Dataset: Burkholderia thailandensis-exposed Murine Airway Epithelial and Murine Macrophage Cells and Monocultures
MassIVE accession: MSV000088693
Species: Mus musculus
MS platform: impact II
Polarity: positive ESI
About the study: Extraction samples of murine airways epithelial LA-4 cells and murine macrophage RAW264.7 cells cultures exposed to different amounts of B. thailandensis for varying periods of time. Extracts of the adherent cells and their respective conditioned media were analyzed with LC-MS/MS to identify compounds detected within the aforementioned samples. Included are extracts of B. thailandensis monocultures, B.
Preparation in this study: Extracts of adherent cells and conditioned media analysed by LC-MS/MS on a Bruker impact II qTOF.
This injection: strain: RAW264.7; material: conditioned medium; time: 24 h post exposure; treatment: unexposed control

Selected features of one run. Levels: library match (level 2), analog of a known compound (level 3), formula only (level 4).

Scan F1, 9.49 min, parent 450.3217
76.0392 ... 124 C2H6NO2+
95.0849 ... 117 C7H11+
107.0850 ... 120 C8H11+
119.0852 ... 146 C9H11+
135.1160 ... 135 C10H15+
147.1163 ... 136 C11H15+
149.1326 ... 133 C11H17+
158.0811 ... 177 C7H12NO3+
201.1637 ... 179 C15H21+
211.1487 ... 88 C16H19+
215.1790 ... 140 C16H23+
339.2679 ... 171 C24H35O+
414.2990 ... 1000 C26H40NO3+ (loss of 2 H2O)
432.3097 ... 198 C26H42NO4+ (loss of H2O)
ID: Glycoursodeoxycholic acid, CC(CCC(=O)NCC(=O)O)C1CCC2C3C(O)CC4CC(O)CCC4(C)C3CCC12C or a close isomer (C26H43NO5, [M+H]+). Class: Steroids and steroid derivatives. (p = 0.97).
Candidates for C26H43NO5 [M+H]+, with the chance of each: glycodeoxycholic acid, CC(CCC(=O)NCC(=O)O)C1CCC2C3CCC4CC(O)CCC4(C)C3CC(O)C12C, p=0.30 | Glycoursodeoxycholic acid, CC(CCC(=O)NCC(=O)O)C1CCC2C3C(O)CC4CC(O)CCC4(C)C3CCC12C, p=0.11 | not listed, p=0.59

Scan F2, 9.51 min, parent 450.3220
76.0393 ... 137 C2H6NO2+
95.0854 ... 95 C7H11+
107.0852 ... 172 C8H11+
121.1014 ... 117 C9H13+
133.1014 ... 131 C10H13+
147.1164 ... 188 C11H15+
158.0809 ... 129 C7H12NO3+
161.1318 ... 142 C12H17+
173.1325 ... 74 C13H17+
175.1483 ... 85 C13H19+
201.1636 ... 162 C15H21+
215.1796 ... 131 C16H23+
271.2067 ... 160
414.2990 ... 1000 C26H40NO3+ (loss of 2 H2O)
ID: Tentative: Glycoursodeoxycholic acid (C26H43NO5, [M+H]+), CC(CCC(=O)NCC(=O)O)C1CCC2C3C(O)CC4CC(O)CCC4(C)C3CCC12C, or a close isomer. Ambiguous: glycodeoxycholic acid (CC(CCC(=O)NCC(=O)O)C1CCC2C3CCC4CC(O)CCC4(C)C3CC(O)C12C) fits too.

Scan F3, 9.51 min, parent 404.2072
85.0283 ... 42 C4H5O2+
105.0698 ... 1000 C8H9+
121.0643 ... 483 C8H9O+
129.0546 ... 75 C6H9O3+
387.1799 ... 192 C22H27O6+ (loss of NH3)
ID: C22H30NO6+; most likely C22H26O6 as [M+NH4]+. No structure assigned. (p = 0.94).
Candidates for C22H26O6 [M+NH4]+, with the chance of each: Cc1ccc(C2OC3COC(c4ccc(C)cc4)OC3C(C(O)CO)O2)cc1, p=0.47 | Cc1ccc(C2OCC(C(O)C(O)C3COC(c4ccc(C)cc4)O3)O2)cc1, p=0.09 | Cc1ccccc1C1OC2COC(c3ccccc3C)OC2C(C(O)CO)O1, p=0.04 | Cc1ccc(C2OCC(C3OC(c4ccc(C)cc4)OC3C(O)CO)O2)cc1, p=0.03 | not listed, p=0.37

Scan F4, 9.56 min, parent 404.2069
69.0330 ... 39
105.0697 ... 1000 C8H9+
121.0646 ... 469 C8H9O+
387.1801 ... 182 C22H27O6+ (loss of NH3)
ID: C22H30NO6+; most likely C22H26O6 as [M+NH4]+. No structure assigned. (p = 0.94).
Candidates for C22H26O6 [M+NH4]+, with the chance of each: Cc1ccc(C2OC3COC(c4ccc(C)cc4)OC3C(C(O)CO)O2)cc1, p=0.47 | Cc1ccc(C2OCC(C(O)C(O)C3COC(c4ccc(C)cc4)O3)O2)cc1, p=0.09 | Cc1ccccc1C1OC2COC(c3ccccc3C)OC2C(C(O)CO)O1, p=0.04 | Cc1ccc(C2OCC(C3OC(c4ccc(C)cc4)OC3C(O)CO)O2)cc1, p=0.03 | not listed, p=0.37

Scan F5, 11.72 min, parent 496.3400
86.0964 ... 205 C5H12N+
104.1070 ... 538 C5H14NO+
124.9998 ... 149 C2H6O4P+
184.0733 ... 1000 C5H15NO4P+
185.0766 ... 50
313.2735 ... 26
496.3387 ... 491 C24H51NO7P+ (precursor)
ID: [M+H]+ of LPC 16:0, C24H50NO7P (rule-based lipid annotation).

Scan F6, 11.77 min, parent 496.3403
86.0964 ... 194 C5H12N+
104.1070 ... 568 C5H14NO+
124.9995 ... 131 C2H6O4P+
184.0732 ... 1000 C5H15NO4P+
313.2726 ... 24
496.3393 ... 433 C24H51NO7P+ (precursor)
ID: LPC 16:0, C24H50NO7P, [M+H]+; lysophosphatidylcholine by its class-specific fragments.

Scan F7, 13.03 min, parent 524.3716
86.0966 ... 188 C5H12N+
104.1071 ... 539 C5H14NO+
124.9997 ... 139 C2H6O4P+
166.0635 ... 38
184.0734 ... 1000 C5H15NO4P+
341.3063 ... 22
524.3707 ... 417 C26H55NO7P+ (precursor)
ID: LPC 18:0, C26H54NO7P, [M+H]+; lysophosphatidylcholine by its class-specific fragments.

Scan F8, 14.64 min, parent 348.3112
67.0545 ... 21
71.0854 ... 100 C5H11+
81.0704 ... 108 C6H9+
85.1015 ... 154 C6H13+
95.0858 ... 247 C7H11+
97.1015 ... 53 C7H13+
109.1015 ... 134 C8H13+
123.1168 ... 52 C9H15+
137.1331 ... 34 C10H17+
239.2372 ... 797 C16H31O+
313.2738 ... 1000 C19H37O3+ (loss of H2O + NH3)
331.2849 ... 218 C19H39O4+ (loss of NH3)
ID: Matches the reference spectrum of MG 16:0: C19H38O4, ion [M+NH4]+. Class: monoacylglycerol.

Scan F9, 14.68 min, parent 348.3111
81.0699 ... 99 C6H9+
95.0856 ... 201 C7H11+
97.1016 ... 55 C7H13+
109.1013 ... 125 C8H13+
123.1169 ... 58 C9H15+
137.1322 ... 35 C10H17+
239.2372 ... 816 C16H31O+
313.2739 ... 1000 C19H37O3+ (loss of H2O + NH3)
331.2850 ... 217 C19H39O4+ (loss of NH3)
ID: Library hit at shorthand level: MG 16:0 | C19H38O4 | [M+NH4]+. Class: monoacylglycerol.

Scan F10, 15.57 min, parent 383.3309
81.0698 ... 238 C6H9+
95.0855 ... 346 C7H11+
107.0857 ... 287 C8H11+
109.1012 ... 362 C8H13+
121.1011 ... 264 C9H13+
127.1115 ... 234 C8H15O+
135.1167 ... 332 C10H15+
147.1169 ... 445 C11H15+
149.1325 ... 189 C11H17+
161.1325 ... 439 C12H17+
175.1487 ... 167 C13H19+
215.1795 ... 139 C16H23+
365.3216 ... 183 C27H41+ (loss of H2O)
383.3311 ... 1000 C27H43O+ (precursor)
ID: Composition C27H43O+; not identified further. (p = 1.00)

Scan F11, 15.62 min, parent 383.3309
81.0697 ... 255 C6H9+
95.0855 ... 283 C7H11+
109.1010 ... 340 C8H13+
121.1008 ... 221 C9H13+
127.1117 ... 220 C8H15O+
135.1168 ... 323 C10H15+
147.1171 ... 356 C11H15+
149.1318 ... 186 C11H17+
161.1321 ... 375 C12H17+
175.1476 ... 192 C13H19+
201.1638 ... 123 C15H21+
215.1797 ... 127 C16H23+
365.3201 ... 161 C27H41+ (loss of H2O)
383.3301 ... 1000 C27H43O+ (precursor)
ID: Composition C27H43O+; not identified further. Class: Steroids and steroid derivatives. (p = 1.00)

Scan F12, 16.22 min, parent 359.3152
67.0540 ... 65 C5H7+
71.0853 ... 223 C5H11+
81.0697 ... 354 C6H9+
83.0852 ... 191 C6H11+
85.1009 ... 372 C6H13+
95.0852 ... 619 C7H11+
97.1010 ... 262 C7H13+
109.1009 ... 350 C8H13+
111.1164 ... 125 C8H15+
123.1163 ... 169 C9H15+
137.1319 ... 92 C10H17+
151.1485 ... 40 C11H19+
267.2676 ... 868 C18H35O+ (loss of C3H8O3)
341.3047 ... 1000 C21H41O3+ (loss of H2O)
ID: Tentative: MG 18:0 (C21H42O4, [M+H]+). Belongs to monoacylglycerol.

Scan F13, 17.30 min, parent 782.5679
86.0964 ... 55 C5H12N+
184.0730 ... 1000 C5H15NO4P+
780.5495 ... 53
782.5663 ... 151 C44H81NO8P+ (precursor)
ID: C44H81NO8P+; most likely C44H80NO8P as [M+H]+. No structure assigned. Class: Glycerophospholipids. (p = 0.94)

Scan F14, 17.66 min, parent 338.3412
69.0697 ... 69 C5H9+
81.0697 ... 76 C6H9+
83.0855 ... 179 C6H11+
86.0598 ... 36
95.0854 ... 98 C7H11+
97.1011 ... 163 C7H13+
100.0753 ... 85 C5H10NO+
121.1011 ... 75 C9H13+
125.0952 ... 36
135.1167 ... 49 C10H15+
149.1331 ... 34 C11H17+
303.3042 ... 69 C22H39+ (loss of H2O + NH3)
321.3148 ... 190 C22H41O+ (loss of NH3)
338.3415 ... 1000 C22H44NO+ (precursor)
ID: C22H43NO, [M+H]+: FA 22:1 amide or an isomer (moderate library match). The chain is known only by its carbons and double bonds.

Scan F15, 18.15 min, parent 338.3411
69.0696 ... 76 C5H9+
81.0695 ... 75 C6H9+
83.0853 ... 169 C6H11+
95.0854 ... 102 C7H11+
97.1007 ... 141 C7H13+
100.0755 ... 70 C5H10NO+
107.0853 ... 56 C8H11+
111.0801 ... 56 C7H11O+
114.0912 ... 68 C6H12NO+
121.1009 ... 47 C9H13+
135.1163 ... 58 C10H15+
303.3042 ... 78 C22H39+ (loss of H2O + NH3)
321.3147 ... 183 C22H41O+ (loss of NH3)
338.3411 ... 1000 C22H44NO+ (precursor)
ID: Level 3: C22H43NO | [M+H]+ | FA 22:1 amide or isomer.

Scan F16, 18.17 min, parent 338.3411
69.0696 ... 70 C5H9+
81.0695 ... 73 C6H9+
83.0853 ... 155 C6H11+
85.1011 ... 42 C6H13+
95.0852 ... 81 C7H11+
97.1011 ... 145 C7H13+
100.0754 ... 69 C5H10NO+
109.1008 ... 53 C8H13+
114.0911 ... 66 C6H12NO+
135.1168 ... 53 C10H15+
149.1326 ... 37 C11H17+
303.3056 ... 77 C22H39+ (loss of H2O + NH3)
321.3151 ... 193 C22H41O+ (loss of NH3)
338.3415 ... 1000 C22H44NO+ (precursor)
ID: Level 3: C22H43NO | [M+H]+ | FA 22:1 amide or isomer.

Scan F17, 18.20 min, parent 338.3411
69.0696 ... 85 C5H9+
81.0695 ... 91 C6H9+
83.0858 ... 189 C6H11+
86.0600 ... 43 C4H8NO+
95.0855 ... 107 C7H11+
97.1011 ... 148 C7H13+
100.0758 ... 77 C5H10NO+
111.0804 ... 64 C7H11O+
114.0915 ... 75 C6H12NO+
125.0962 ... 37 C8H13O+
135.1169 ... 60 C10H15+
303.3055 ... 70 C22H39+ (loss of H2O + NH3)
321.3154 ... 196 C22H41O+ (loss of NH3)
338.3418 ... 1000 C22H44NO+ (precursor)
ID: [M+H]+ of C22H43NO. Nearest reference: FA 22:1 amide; the fit is partial. Belongs to fatty acid amide.

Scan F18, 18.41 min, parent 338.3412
69.0695 ... 62 C5H9+
81.0698 ... 71 C6H9+
83.0853 ... 162 C6H11+
95.0853 ... 81 C7H11+
97.1007 ... 136 C7H13+
109.1009 ... 51 C8H13+
114.0913 ... 61 C6H12NO+
125.0961 ... 30
135.1166 ... 55 C10H15+
149.1316 ... 45 C11H17+
170.1528 ... 22
303.3044 ... 65 C22H39+ (loss of H2O + NH3)
321.3144 ... 160 C22H41O+ (loss of NH3)
338.3410 ... 1000 C22H44NO+ (precursor)
ID: [M+H]+ of C22H43NO. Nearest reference: FA 22:1 amide; the fit is partial. Belongs to fatty acid amide.

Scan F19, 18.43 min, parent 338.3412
69.0697 ... 84 C5H9+
81.0699 ... 93 C6H9+
83.0854 ... 186 C6H11+
86.0602 ... 36
95.0852 ... 108 C7H11+
97.1011 ... 156 C7H13+
109.1011 ... 62 C8H13+
114.0912 ... 67 C6H12NO+
135.1171 ... 48 C10H15+
149.1324 ... 40 C11H17+
240.2325 ... 28
303.3041 ... 74 C22H39+ (loss of H2O + NH3)
321.3145 ... 174 C22H41O+ (loss of NH3)
338.3414 ... 1000 C22H44NO+ (precursor)
ID: [M+H]+ of C22H43NO. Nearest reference: FA 22:1 amide; the fit is partial. (fatty acid amide)

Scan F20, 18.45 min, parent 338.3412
69.0699 ... 71 C5H9+
81.0696 ... 104 C6H9+
83.0851 ... 176 C6H11+
86.0597 ... 38
95.0849 ... 100 C7H11+
97.1008 ... 139 C7H13+
111.0800 ... 73 C7H11O+
121.1010 ... 63 C9H13+
125.0960 ... 33 C8H13O+
135.1161 ... 48 C10H15+
184.0725 ... 35
303.3033 ... 67 C22H39+ (loss of H2O + NH3)
321.3139 ... 176 C22H41O+ (loss of NH3)
338.3409 ... 1000 C22H44NO+ (precursor)
ID: C22H43NO, [M+H]+: FA 22:1 amide or an isomer (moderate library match). Class: fatty acid amide.

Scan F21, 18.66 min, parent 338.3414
69.0697 ... 75 C5H9+
81.0696 ... 96 C6H9+
83.0853 ... 206 C6H11+
86.0594 ... 42
95.0855 ... 96 C7H11+
97.1009 ... 149 C7H13+
109.1007 ... 77 C8H13+
114.0912 ... 72 C6H12NO+
125.0961 ... 33
135.1164 ... 51 C10H15+
149.1320 ... 37 C11H17+
184.0731 ... 34
321.3147 ... 147 C22H41O+ (loss of NH3)
338.3419 ... 1000 C22H44NO+ (precursor)
ID: Level 3: C22H43NO | [M+H]+ | FA 22:1 amide or isomer.

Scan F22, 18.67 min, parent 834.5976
86.0961 ... 52 C5H12N+
184.0730 ... 1000 C5H15NO4P+
832.5819 ... 61
834.6009 ... 119 C48H85NO8P+ (precursor)
ID: C48H85NO8P+; most likely C48H84NO8P as [M+H]+. No structure assigned. Class: Glycerophospholipids. (p = 0.91)

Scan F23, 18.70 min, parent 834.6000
86.0965 ... 49 C5H12N+
184.0734 ... 1000 C5H15NO4P+
832.5820 ... 45
834.5991 ... 170 C48H85NO8P+ (precursor)
ID: C48H85NO8P+; most likely C48H84NO8P as [M+H]+. No structure assigned. Class: Glycerophospholipids. (p = 0.93)

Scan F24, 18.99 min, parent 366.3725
83.0855 ... 114 C6H11+
95.0853 ... 58 C7H11+
97.1012 ... 104 C7H13+
111.1162 ... 63 C8H15+
121.1014 ... 54 C9H13+
135.1185 ... 55
349.3463 ... 167 C24H45O+ (loss of NH3)
366.3729 ... 1000 C24H48NO+ (precursor)
ID: Composition C24H48NO+; not identified further. (p = 1.00)

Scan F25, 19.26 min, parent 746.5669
119.0849 ... 115 C9H11+
184.0729 ... 1000 C5H15NO4P+
744.5895 ... 36
746.5680 ... 160 C41H81NO8P+ (precursor)
ID: C41H81NO8P+; most likely C41H80NO8P as [M+H]+. No structure assigned. Class: Glycerophospholipids. (p = 0.92)

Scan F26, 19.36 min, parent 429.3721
95.0859 ... 57 C7H11+
109.1011 ... 57 C8H13+
135.0798 ... 60 C9H11O+
137.0957 ... 80 C9H13O+
149.0958 ... 158 C10H13O+
163.1114 ... 169 C11H15O+
165.0907 ... 1000 C10H13O2+
175.1122 ... 59 C12H15O+
177.0902 ... 183 C11H13O2+
187.1110 ... 44 C13H15O+
191.1065 ... 167 C12H15O2+
205.1221 ... 148 C13H17O2+
219.1370 ... 46 C14H19O2+
429.3720 ... 773 C29H49O2+ (precursor)
ID: Composition C29H49O2+; not identified further. Class: Prenol lipids. (p = 0.98)

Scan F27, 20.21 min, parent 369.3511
67.0534 ... 51 C5H7+
81.0698 ... 290 C6H9+
95.0854 ... 371 C7H11+
105.0695 ... 211 C8H9+
109.1008 ... 378 C8H13+
119.0857 ... 200 C9H11+
135.1165 ... 267 C10H15+
147.1166 ... 593 C11H15+
149.1326 ... 134 C11H17+
161.1325 ... 385 C12H17+
175.1476 ... 126 C13H19+
201.1642 ... 51 C15H21+
215.1789 ... 55 C16H23+
369.3512 ... 1000 C27H45+ (precursor)
ID: Composition C27H45+; not identified further. Class: Steroids and steroid derivatives. (p = 1.00)

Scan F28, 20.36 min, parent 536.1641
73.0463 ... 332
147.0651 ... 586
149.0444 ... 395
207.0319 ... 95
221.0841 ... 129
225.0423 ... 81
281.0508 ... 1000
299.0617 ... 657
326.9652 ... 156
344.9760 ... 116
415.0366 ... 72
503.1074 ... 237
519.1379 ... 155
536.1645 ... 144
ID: Unassigned.

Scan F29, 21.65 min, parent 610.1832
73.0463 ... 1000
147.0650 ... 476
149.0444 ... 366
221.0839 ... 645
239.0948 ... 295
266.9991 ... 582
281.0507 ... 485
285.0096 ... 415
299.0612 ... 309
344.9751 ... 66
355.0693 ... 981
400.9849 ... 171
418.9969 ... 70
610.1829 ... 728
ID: No confident match or formula.

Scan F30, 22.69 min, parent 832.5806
86.0960 ... 86 C5H12N+
146.9815 ... 174
184.0728 ... 1000 C5H15NO4P+
832.5809 ... 176 C48H83NO8P+ (precursor)
ID: C48H83NO8P+; most likely C48H82NO8P as [M+H]+. No structure assigned. Class: Glycerophospholipids. (p = 0.98)
